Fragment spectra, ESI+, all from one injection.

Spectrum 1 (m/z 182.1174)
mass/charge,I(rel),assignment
53.0427,0.071,
55.0567,0.097,
67.0400,0.027,
67.0591,0.133,
68.0475,0.094,
68.0578,0.242,
69.0713,0.041,
70.0691,0.055,
73.0300,0.083,
77.0436,0.057,
80.0497,1.000,C5H6N+
91.0530,0.093,C7H7+ (C3H9NO2 lost)
93.0624,0.094,
94.0659,0.348,C6H8N+ (C4H8O2 lost)
108.0448,0.135,C6H6NO+ (C4H10O lost)
118.0644,0.142,C8H8N+ (C2H8O2 lost)
120.9579,0.036,
122.9465,0.036,
136.0798,0.114,
136.1100,0.532,
154.1326,0.162,
182.1161,0.220,C10H16NO2+ (precursor)
Ion formula C10H16NO2+; adduct and structure open. May be an in-source fragment. Confidence 0.98. tR 19.4 min.

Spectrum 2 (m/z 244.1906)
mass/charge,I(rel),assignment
55.0571,0.423,
57.0759,0.117,
58.0647,0.056,C3H8N+
67.0564,0.155,
69.0700,0.138,C5H9+
79.0552,0.173,C6H7+
81.0690,0.288,C6H9+
83.0471,0.053,
83.0853,0.208,C6H11+
91.0567,0.079,
93.0712,0.151,
95.0848,0.189,C7H11+
97.0641,0.105,C6H9O+
97.1011,0.153,C7H13+
105.0662,0.050,
107.0842,0.096,
107.0913,0.061,
109.1031,0.061,
114.0908,0.073,C6H12NO+
121.0975,0.235,
124.1125,0.098,C8H14N+
125.0973,0.044,C8H13O+
131.0881,0.095,
135.1234,0.068,
138.1228,0.057,
139.1425,0.069,
145.1004,0.047,C11H13+ (C2H13NO3 lost)
163.1456,0.521,
173.1268,0.154,
180.1739,1.000,C12H22N+ (CH2O2 + H2O lost)
181.1599,0.322,C12H21O+ (CH5NO2 lost)
190.1552,0.040,
198.1860,0.069,C12H24NO+ (CH2O2 lost)
208.1688,0.840,C13H22NO+ (2 H2O lost)
209.1473,0.113,
226.1806,0.417,C13H24NO2+ (H2O lost)
Ion formula C13H26NO3+; adduct and structure open. Confidence 1.00. tR 19.5 min.

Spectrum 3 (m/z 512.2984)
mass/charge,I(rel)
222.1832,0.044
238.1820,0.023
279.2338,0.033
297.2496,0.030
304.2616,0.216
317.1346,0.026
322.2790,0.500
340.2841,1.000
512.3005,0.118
Not annotated. tR 19.5 min.

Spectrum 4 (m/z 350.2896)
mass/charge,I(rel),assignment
55.0588,0.046,
67.0563,0.141,
69.0727,0.056,
79.0571,0.083,
81.0711,0.186,C6H9+
83.0860,0.037,
91.0546,0.036,
93.0722,0.076,
95.0863,0.175,C7H11+
105.0706,0.037,
107.0860,0.037,
109.1004,0.146,C8H13+
119.0841,0.034,
121.1016,0.108,C9H13+
123.1157,0.055,C9H15+
131.0849,0.056,C10H11+
133.1020,0.061,C10H13+
135.1179,0.093,C10H15+
137.1328,0.066,C10H17+
147.1166,0.064,C11H15+
149.1306,0.048,
155.1088,0.043,
159.1169,0.052,C12H15+
161.1325,0.069,C12H17+
163.1494,0.039,
165.1266,0.042,C11H17O+
173.1334,0.053,C13H17+
175.1458,0.034,
187.1497,0.039,
209.1549,0.044,
223.1707,0.036,
233.2192,0.035,
243.2085,0.090,
261.2227,0.395,C18H29O+ (H11NO4 lost)
279.2317,1.000,C18H31O2+ (H9NO3 lost)
297.2428,0.214,C18H33O3+ (2 H2O + NH3 lost)
C18H40NO5+; most likely C18H36O5 as [M+NH4]+. No structure assigned. Likely class: Fatty Acyls. Confidence 0.94. tR 19.8 min.
Structure candidates for C18H36O5 [M+NH4]+, most likely first: Isophloionolic acid, O=C(O)CCCCCCCC(O)C(O)CCCCCCCCO (0.19) | other (0.81)

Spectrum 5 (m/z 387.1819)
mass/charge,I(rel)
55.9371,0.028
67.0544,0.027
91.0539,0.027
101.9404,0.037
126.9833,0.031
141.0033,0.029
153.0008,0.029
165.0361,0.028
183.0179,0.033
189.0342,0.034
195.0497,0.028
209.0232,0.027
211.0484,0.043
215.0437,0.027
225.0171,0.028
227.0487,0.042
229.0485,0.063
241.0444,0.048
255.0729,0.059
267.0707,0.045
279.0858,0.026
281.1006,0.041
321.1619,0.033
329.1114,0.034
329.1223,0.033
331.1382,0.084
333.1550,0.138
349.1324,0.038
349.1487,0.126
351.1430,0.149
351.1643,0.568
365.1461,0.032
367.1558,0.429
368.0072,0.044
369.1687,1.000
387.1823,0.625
Unassigned. tR 19.8 min.

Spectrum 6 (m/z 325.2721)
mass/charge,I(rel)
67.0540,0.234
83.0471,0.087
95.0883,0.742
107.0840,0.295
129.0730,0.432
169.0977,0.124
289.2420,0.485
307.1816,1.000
Not annotated. tR 19.8 min.

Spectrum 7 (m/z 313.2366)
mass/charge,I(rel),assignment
55.0577,0.275,
67.0571,0.425,
69.0728,0.208,
77.0425,0.218,
79.0560,0.362,
81.0709,0.522,C6H9+
83.0861,0.243,C6H11+
91.0559,0.389,
93.0709,0.416,C7H9+
95.0866,0.378,C7H11+
97.0648,0.150,C6H9O+
105.0713,0.282,
107.0854,0.265,C8H11+
117.0709,0.168,C9H9+
119.0858,0.288,C9H11+
121.1038,0.168,
129.0689,0.164,
131.0848,0.293,C10H11+
133.1026,0.492,
135.1178,0.373,C10H15+
145.1015,0.138,C11H13+
147.1172,0.620,C11H15+
149.1336,0.386,C11H17+
157.1003,0.238,
159.1171,0.316,C12H15+
161.1328,0.297,C12H17+
165.1255,0.248,
171.1188,0.227,
175.1122,0.271,
189.1292,0.221,
193.1222,0.147,
195.1366,0.323,C12H19O2+
207.1330,0.205,
259.2085,0.229,
277.2184,1.000,C18H29O2+ (2 H2O lost)
295.2268,0.235,C18H31O3+ (H2O lost)
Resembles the [M+H-H2O]+ spectrum of FA 18:2;O3 (m/z 311.2217); the precursor differs by +H2. Ion formula C18H33O4+. Likely change: two more hydrogens (a reduced form). The scaffold is a hypothesis. tR 20.0 min.

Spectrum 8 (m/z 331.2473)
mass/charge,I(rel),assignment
55.0577,0.353,
67.0569,0.437,
69.0717,0.183,
77.0405,0.162,
79.0557,0.424,
81.0713,0.527,
83.0860,0.261,C6H11+
91.0557,0.492,
93.0706,0.506,C7H9+
95.0868,0.331,C7H11+
97.0657,0.162,C6H9O+
105.0721,0.289,
107.0868,0.227,C8H11+
119.0865,0.273,C9H11+
121.1022,0.223,C9H13+
129.0697,0.225,C10H9+
131.0856,0.259,C10H11+
133.1007,0.378,C10H13+
135.1159,0.346,C10H15+
147.1170,0.564,C11H15+
149.0981,0.140,
149.1306,0.437,
157.1013,0.237,C12H13+
159.1170,0.268,C12H15+
161.1315,0.259,C12H17+
165.1257,0.241,
171.1161,0.209,C13H15+
175.1085,0.271,
177.1250,0.182,
189.1277,0.216,
195.1373,0.305,
207.1373,0.195,
241.1963,0.142,C18H25+ (H10O5 lost)
259.2032,0.242,
277.2153,1.000,C18H29O2+ (3 H2O lost)
295.2249,0.245,C18H31O3+ (2 H2O lost)
C18H35O5+; most likely C18H34O5 as [M+H]+. No structure assigned. Likely class: Fatty Acyls. Confidence 0.96. tR 20.0 min.

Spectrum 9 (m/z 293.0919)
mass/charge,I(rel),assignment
56.9657,0.024,
77.0400,0.031,
79.0567,0.042,
81.0724,0.029,
91.0549,0.102,C7H7+
95.0947,0.031,
123.0446,0.035,
145.1040,0.038,
153.0581,0.029,
159.1089,0.030,
164.0572,0.020,
165.0710,0.051,C13H9+
179.0754,0.032,
191.0712,0.192,
192.0705,0.154,
203.0548,0.040,
204.0648,0.091,C11H10NO3+ (C6H3N lost)
205.0816,0.034,
218.0834,0.141,C15H10N2+•
219.0923,0.550,C15H11N2+ (C2H2O3 lost)
220.0735,0.047,
232.0522,0.073,
232.0724,0.024,
247.0879,1.000,C16H11N2O+ (CH2O2 lost)
265.1042,0.039,
275.0704,0.066,
275.1974,0.053,
293.0883,0.143,
Best formula C17H12N2O3 as [M+H]+; not identified further. tR 20.0 min.

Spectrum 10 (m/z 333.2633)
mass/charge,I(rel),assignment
55.0572,0.156,
57.0725,0.061,
67.0562,0.428,
69.0742,0.163,
79.0568,0.161,
81.0710,0.549,C6H9+
83.0465,0.064,
91.0555,0.172,C7H7+
93.0683,0.165,
95.0864,0.383,C7H11+
99.0823,0.060,
105.0685,0.072,
107.0835,0.145,
109.1040,0.105,
121.1022,0.099,C9H13+
123.1209,0.117,
131.0820,0.069,
133.1023,0.151,C10H13+
135.1156,0.233,C10H15+
137.1315,0.088,C10H17+
145.1035,0.097,
147.1178,0.177,C11H15+
149.1344,0.312,
153.1278,0.168,C10H17O+
163.1131,0.090,
163.1460,0.064,
167.1400,0.078,
173.1335,0.172,C13H17+
195.1369,0.245,
205.1532,0.129,
209.1546,0.181,
243.2126,0.319,C18H27+ (H10O5 lost)
245.1155,0.063,
261.2150,0.089,
279.2338,1.000,C18H31O2+ (3 H2O lost)
297.2612,0.078,
C18H37O5+; most likely C18H36O5 as [M+H]+. No structure assigned. Likely class: Fatty Acyls. Confidence 0.97. tR 20.0 min.
Structure candidates for C18H36O5 [M+H]+, most likely first: CCCCCC(O)C(O)CC(O)CCCCCCCCC(=O)O (in silico) (0.05) | 9,10,13-trihydroxystearic acid, CCCCCC(O)CCC(O)C(O)CCCCCCCC(=O)O (0.04) | 9,12,13-trihydroxyoctadecanoic acid, CCCCCC(O)C(O)CCC(O)CCCCCCCC(=O)O (in silico) (0.03) | other (0.88)

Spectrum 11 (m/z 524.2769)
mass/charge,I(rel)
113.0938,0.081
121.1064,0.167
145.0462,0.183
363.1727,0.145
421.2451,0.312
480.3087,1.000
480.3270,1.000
No annotation. tR 20.2 min.

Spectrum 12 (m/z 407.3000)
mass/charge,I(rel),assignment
67.0580,0.182,
79.0540,0.094,C6H7+
81.0718,0.210,
83.0896,0.104,
91.0562,0.145,
93.0728,0.080,
95.0858,0.177,C7H11+
107.0872,0.106,
109.0987,0.079,
121.1032,0.150,
123.1155,0.101,
131.0854,0.109,C10H11+
133.1006,0.083,C10H13+
135.1158,0.084,C10H15+
137.1371,0.141,
139.1085,0.067,
147.1149,0.115,
149.1322,0.069,C11H17+
151.1519,0.051,
159.1223,0.057,
161.1336,0.106,C12H17+
163.1456,0.338,
165.1272,0.049,C11H17O+
173.1308,0.155,
175.1478,0.070,C13H19+
177.1252,0.076,
177.1633,0.116,C13H21+
179.1462,0.091,
209.1600,0.066,
243.2125,0.377,C18H27+
261.2126,0.189,
261.2233,0.457,C18H29O+
279.2303,0.807,C18H31O2+
343.1165,0.056,
353.2675,1.000,C21H37O4+ (3 H2O lost)
371.2791,0.365,C21H39O5+ (2 H2O lost)
C21H43O7+; most likely C21H42O7 as [M+H]+. No structure assigned. Likely class: Fatty Acyls. Confidence 0.94. tR 20.3 min.

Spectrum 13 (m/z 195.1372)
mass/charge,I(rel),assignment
51.0264,0.125,
53.0417,0.091,
55.0203,0.059,
55.0581,0.470,
65.0415,0.142,
67.0560,0.697,
68.0487,0.033,
69.0711,0.100,C5H9+
71.0508,0.084,
77.0407,0.787,
79.0554,0.789,C6H7+
81.0354,0.127,
81.0707,1.000,C6H9+
83.0478,0.130,
83.0871,0.100,
91.0548,0.771,C7H7+
93.0709,0.366,C7H9+
95.0860,0.161,C7H11+
97.0589,0.039,
103.0517,0.046,
105.0695,0.169,C8H9+ (C4H10O2 lost)
107.0469,0.041,
107.0849,0.186,C8H11+ (C4H8O2 lost)
115.0495,0.129,
117.0700,0.130,C9H9+ (C3H10O2 lost)
131.0791,0.132,
133.0951,0.127,
135.0801,0.087,C9H11O+ (C3H8O lost)
135.1164,0.186,C10H15+ (C2H4O2 lost)
136.0430,0.058,
149.0635,0.037,
149.1350,0.110,
151.1144,0.049,
159.1065,0.088,
159.1180,0.095,C12H15+ (2 H2O lost)
165.0610,0.039,
Ion formula C12H19O2+; adduct and structure open. Confidence 1.00. tR 20.4 min.

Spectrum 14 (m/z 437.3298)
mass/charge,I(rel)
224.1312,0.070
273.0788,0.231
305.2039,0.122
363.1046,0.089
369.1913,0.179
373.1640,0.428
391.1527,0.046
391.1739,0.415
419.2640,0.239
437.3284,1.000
Unknown. tR 20.4 min.

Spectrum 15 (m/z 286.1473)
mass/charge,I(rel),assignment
69.0716,0.058,
77.0397,0.065,C6H5+
79.0582,0.128,
81.0333,0.031,
81.0711,0.172,C6H9+
86.0943,0.024,
94.0673,0.025,
106.0711,0.072,
107.0499,0.067,C7H7O+
107.0708,0.054,C4H11O3+
108.0844,0.063,
120.0874,0.029,
122.0997,0.086,
124.0749,0.155,C7H10NO+
126.0962,0.029,
136.0746,0.761,C8H10NO+
150.0901,0.397,
158.0966,0.022,
162.0846,0.033,
164.1475,0.022,
174.1168,0.034,
178.1172,0.035,
184.0757,0.241,
192.1383,1.000,C12H18NO+ (C2H6O2S lost)
238.1430,0.341,C13H20NO3+ (CH4S lost)
240.1425,0.742,C13H22NOS+ (CH2O2 lost)
286.1465,0.081,C14H24NO3S+ (precursor)
C14H24NO3S+; most likely C14H23NO3S as [M+H]+. No structure assigned. Likely class: Carboxylic acids and derivatives. Confidence 0.91. tR 20.6 min.

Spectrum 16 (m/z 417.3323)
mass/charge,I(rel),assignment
58.0678,0.032,
67.0579,0.029,
70.0664,0.159,
79.0559,0.033,
81.0734,0.026,
88.0775,0.028,
95.0840,0.032,
119.0893,0.023,
133.1021,0.033,
137.1265,0.021,
154.0861,0.032,
161.1042,0.023,
161.1319,0.044,C12H17+
182.1170,0.074,C10H16NO2+
204.1400,0.041,
231.2084,0.074,C12H27N2O2+
259.2043,0.033,
267.2342,0.040,
295.2224,0.061,C13H31N2O5+
316.2635,0.176,C21H34NO+
334.2764,0.508,C21H36NO2+ (CH9NO3 lost)
346.2643,0.023,
352.2801,0.061,
363.2922,0.103,
363.3144,0.023,
364.2695,0.027,
370.3028,0.031,
371.1999,0.027,
381.3094,0.185,C22H41N2O3+ (2 H2O lost)
382.2868,0.028,
382.3010,0.030,
398.0485,0.031,
399.1993,0.041,
399.3223,1.000,C22H43N2O4+ (H2O lost)
417.3311,0.798,C22H45N2O5+ (precursor)
Best formula C22H44N2O5 as [M+H]+; not identified further. tR 20.6 min.

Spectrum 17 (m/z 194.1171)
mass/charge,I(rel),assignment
58.0691,0.031,
65.0396,0.066,C5H5+
67.0569,0.034,
67.9379,0.076,
77.0394,0.280,C6H5+
79.0552,0.027,
107.0492,0.952,C7H7O+ (C4H9NO lost)
121.0668,0.023,
134.8902,0.108,
135.0453,1.000,C8H7O2+ (C3H9N lost)
136.0339,0.024,
148.0727,0.075,
194.1191,0.543,C11H16NO2+ (precursor)
Ion formula C11H16NO2+; adduct and structure open. Confidence 1.00. tR 20.6 min.

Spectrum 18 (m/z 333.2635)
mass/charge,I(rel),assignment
55.0578,0.095,
57.0739,0.070,
67.0571,0.433,
69.0723,0.085,
79.0564,0.160,
81.0723,0.459,
85.1027,0.167,
91.0549,0.072,C7H7+
93.0710,0.137,C7H9+
95.0868,0.474,C7H11+
105.0702,0.092,C8H9+
107.0858,0.108,C8H11+
109.1020,0.181,C8H13+
113.0971,0.251,C7H13O+
121.1020,0.094,C9H13+
123.1169,0.082,C9H15+
131.0854,0.173,C10H11+
133.1014,0.257,C10H13+
135.1176,0.156,C10H15+
137.1332,0.108,C10H17+
147.1172,0.119,C11H15+
149.0979,0.108,
149.1311,0.282,
151.1105,0.095,
159.1167,0.176,C12H15+
161.1335,0.089,C12H17+
167.1442,0.116,C11H19O+
173.1321,0.116,C13H17+
177.1278,0.118,C12H17O+
179.1417,0.075,C12H19O+
181.1577,0.081,C12H21O+
195.1365,0.215,
243.2076,0.214,
261.2222,0.259,C18H29O+ (H8O4 lost)
279.2328,1.000,C18H31O2+ (3 H2O lost)
297.2454,0.133,
C18H37O5+; most likely C18H36O5 as [M+H]+. No structure assigned. Likely class: Fatty Acyls. Confidence 0.97. tR 20.7 min.
Structure candidates for C18H36O5 [M+H]+, most likely first: CCCCCC(O)C(O)CC(O)CCCCCCCCC(=O)O (in silico) (0.05) | 9,10,13-trihydroxystearic acid, CCCCCC(O)CCC(O)C(O)CCCCCCCC(=O)O (0.04) | 9,12,13-trihydroxyoctadecanoic acid, CCCCCC(O)C(O)CCC(O)CCCCCCCC(=O)O (in silico) (0.03) | other (0.88)

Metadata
Source given for the study: vinegar
Acquired on: Agilent 5977B,  TripleTOF5600
Material: commercial vinegar
Study: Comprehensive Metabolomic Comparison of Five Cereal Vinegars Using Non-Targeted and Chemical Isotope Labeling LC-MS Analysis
